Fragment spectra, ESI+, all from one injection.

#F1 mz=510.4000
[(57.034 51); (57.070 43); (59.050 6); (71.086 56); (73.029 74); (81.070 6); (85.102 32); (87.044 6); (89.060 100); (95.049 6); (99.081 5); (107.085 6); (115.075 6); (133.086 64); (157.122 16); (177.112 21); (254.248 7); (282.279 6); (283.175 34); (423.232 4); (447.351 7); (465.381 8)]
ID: Likely formula C26H52O8 ([M+NH4]+, ion C26H56NO8+). It comes off at 7.3 min.
Structure candidates for C26H52O8 [M+NH4]+, most likely first: 0.30 CCCCCCCCCCCCCC(=O)OCCOCCOCCOCCOCCOCCO; 0.70 something else
Peak formulas, by exact mass: 465.381 C25H53O7+ (CH3NO lost); 283.175 C12H27O7+; 254.248 C16H32NO+; 177.112 C8H17O4+; 157.122 C9H17O2+; 133.086 C6H13O3+; 115.075 C6H11O2+; 107.085 C8H11+; 99.081 C6H11O+; 95.049 C6H7O+; 89.060 C4H9O2+; 87.044 C4H7O2+; 85.102 C6H13+; 81.070 C6H9+; 73.029 C3H5O2+; 71.086 C5H11+; 59.050 C3H7O+; 57.070 C4H9+; 57.034 C3H5O+

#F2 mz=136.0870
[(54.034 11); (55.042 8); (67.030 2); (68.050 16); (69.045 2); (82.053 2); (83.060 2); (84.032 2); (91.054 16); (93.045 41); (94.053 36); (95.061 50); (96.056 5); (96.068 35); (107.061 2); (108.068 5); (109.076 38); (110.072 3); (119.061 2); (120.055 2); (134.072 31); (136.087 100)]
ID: The ion is C7H10N3+. It comes off at 7.3 min.
Peak formulas, by exact mass: 136.087 C7H10N3+ precursor; 120.055 C6H6N3+ (CH4 lost); 119.061 C7H7N2+ (NH3 lost); 110.072 C5H8N3+ (C2H2 lost); 109.076 C6H9N2+ (HCN lost); 108.068 C6H8N2+•; 107.061 C6H7N2+ (CH3N lost); 95.061 C5H7N2+ (C2H3N lost); 94.053 C5H6N2+•; 93.045 C5H5N2+ (C2H5N lost); 83.060 C4H7N2+ (C3H3N lost); 69.045 C3H5N2+ (C4H5N lost); 68.050 C4H6N+ (C3H4N2 lost); 67.030 C3H3N2+ (C4H7N lost); 54.034 C3H4N+ (C4H6N2 lost)

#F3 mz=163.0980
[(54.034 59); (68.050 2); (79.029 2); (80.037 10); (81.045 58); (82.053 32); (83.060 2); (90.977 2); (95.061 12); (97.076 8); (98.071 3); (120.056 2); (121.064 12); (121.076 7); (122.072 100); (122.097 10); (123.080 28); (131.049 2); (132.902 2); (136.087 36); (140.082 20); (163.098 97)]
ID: The ion is C8H11N4+. It comes off at 7.4 min.
Peak formulas, by exact mass: 163.098 C8H11N4+ precursor; 136.087 C7H10N3+ (HCN lost); 122.072 C6H8N3+ (C2H3N lost); 121.076 C7H9N2+ (CH2N2 lost); 121.064 C6H7N3+•; 97.076 C5H9N2+ (C3H2N2 lost); 95.061 C5H7N2+ (C3H4N2 lost); 81.045 C4H5N2+ (C4H6N2 lost); 80.037 C4H4N2+•; 54.034 C3H4N+

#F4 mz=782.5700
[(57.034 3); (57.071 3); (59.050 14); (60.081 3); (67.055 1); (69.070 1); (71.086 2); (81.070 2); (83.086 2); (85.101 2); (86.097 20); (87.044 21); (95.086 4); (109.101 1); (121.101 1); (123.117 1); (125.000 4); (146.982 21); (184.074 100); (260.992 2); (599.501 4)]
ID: The ion is C42H82NNaO8P+. Likely class: Glycerophospholipids. It comes off at 7.4 min.
Peak formulas, by exact mass: 146.982 C2H5NaO4P+; 87.044 C4H7O2+; 86.097 C5H12N+; 59.050 C3H7O+

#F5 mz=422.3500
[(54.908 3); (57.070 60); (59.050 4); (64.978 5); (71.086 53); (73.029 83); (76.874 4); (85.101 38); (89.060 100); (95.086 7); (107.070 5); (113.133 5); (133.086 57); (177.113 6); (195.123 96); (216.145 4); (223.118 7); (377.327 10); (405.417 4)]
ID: Likely formula C22H44O6 ([M+NH4]+, ion C22H48NO6+). Likely class: Carboxylic acids and derivatives. It comes off at 7.4 min.
Structure candidates for C22H44O6 [M+NH4]+, most likely first: 0.20 CCCCCCCCCCCCCOCCOCCOCCOCCOC=O (in silico); 0.80 something else
Peak formulas, by exact mass: 377.327 C21H45O5+ (CH3NO lost); 223.118 C9H19O6+; 195.123 C8H19O5+; 113.133 C8H17+; 107.070 C4H11O3+; 95.086 C7H11+; 85.101 C6H13+; 73.029 C3H5O2+; 71.086 C5H11+; 57.070 C4H9+

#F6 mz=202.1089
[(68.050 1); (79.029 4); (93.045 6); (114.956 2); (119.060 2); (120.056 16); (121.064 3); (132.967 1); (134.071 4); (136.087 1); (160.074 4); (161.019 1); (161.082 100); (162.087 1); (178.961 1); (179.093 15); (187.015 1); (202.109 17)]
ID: The ion is C10H12N5+. It comes off at 7.4 min.
Peak formulas, by exact mass: 202.109 C10H12N5+ precursor; 161.082 C8H9N4+ (C2H3N lost); 120.056 C6H6N3+ (C4H6N2 lost); 93.045 C5H5N2+

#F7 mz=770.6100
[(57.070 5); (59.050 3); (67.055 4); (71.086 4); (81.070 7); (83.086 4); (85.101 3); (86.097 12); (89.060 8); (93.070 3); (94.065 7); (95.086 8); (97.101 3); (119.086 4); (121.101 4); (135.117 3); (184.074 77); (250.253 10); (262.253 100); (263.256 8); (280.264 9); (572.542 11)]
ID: ether phosphatidylcholine; PC O-36:3; C44H84NO7P; [M+H]+. It comes off at 7.5 min.
Peak formulas, by exact mass: 572.542 C38H70NO2+; 280.264 C18H34NO+; 262.253 C18H32N+; 250.253 C17H32N+; 184.074 C5H15NO4P+; 119.086 C9H11+; 95.086 C7H11+; 94.065 C6H8N+; 86.097 C5H12N+; 81.070 C6H9+; 71.086 C5H11+; 67.055 C5H7+; 57.070 C4H9+

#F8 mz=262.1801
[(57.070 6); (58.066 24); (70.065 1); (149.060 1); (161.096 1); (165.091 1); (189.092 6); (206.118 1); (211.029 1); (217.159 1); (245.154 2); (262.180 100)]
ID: The ion is C16H24NO2+. It comes off at 7.6 min.
Peak formulas, by exact mass: 262.180 C16H24NO2+ precursor; 245.154 C16H21O2+ (NH3 lost); 189.092 C12H13O2+ (C4H11N lost); 58.066 C3H8N+; 57.070 C4H9+

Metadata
Organism or sample type: Homo sapiens
Instrument: Q Exactive
Study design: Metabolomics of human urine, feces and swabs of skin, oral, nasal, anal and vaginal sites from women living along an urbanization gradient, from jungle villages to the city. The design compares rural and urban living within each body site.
Sample: extract: ethanol-water (9:1); material: nasal cavity; clinical group: healthy; method: C18 positive ESI, Q Exactive
Project: Amerindians UrbanizationGradient
